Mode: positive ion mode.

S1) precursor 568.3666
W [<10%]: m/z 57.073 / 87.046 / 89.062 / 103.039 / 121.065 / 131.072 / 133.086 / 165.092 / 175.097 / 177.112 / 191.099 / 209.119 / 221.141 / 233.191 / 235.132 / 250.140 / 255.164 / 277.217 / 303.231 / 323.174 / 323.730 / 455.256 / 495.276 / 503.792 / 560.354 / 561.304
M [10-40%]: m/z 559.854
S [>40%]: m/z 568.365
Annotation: Unknown. RT 35 s.

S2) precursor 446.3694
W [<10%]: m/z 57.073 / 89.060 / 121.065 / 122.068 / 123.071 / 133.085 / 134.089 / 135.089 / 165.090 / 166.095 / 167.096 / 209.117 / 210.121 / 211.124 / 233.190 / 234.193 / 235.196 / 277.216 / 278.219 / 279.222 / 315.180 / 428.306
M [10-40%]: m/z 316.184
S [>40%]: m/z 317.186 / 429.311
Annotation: Not annotated. RT 73 s.

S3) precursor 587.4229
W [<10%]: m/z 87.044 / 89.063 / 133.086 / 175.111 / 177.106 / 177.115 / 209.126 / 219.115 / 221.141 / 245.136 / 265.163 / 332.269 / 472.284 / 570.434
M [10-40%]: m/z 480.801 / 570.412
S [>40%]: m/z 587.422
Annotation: Unknown. RT 112 s.

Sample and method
Organism: Rattus norvegicus
Run details: material: isolated skeletal muscle mitochondria (gastrocnemius); strain: high capacity runner (HCR); method: positive mode; treatment: 10 minutes exercise
Dataset: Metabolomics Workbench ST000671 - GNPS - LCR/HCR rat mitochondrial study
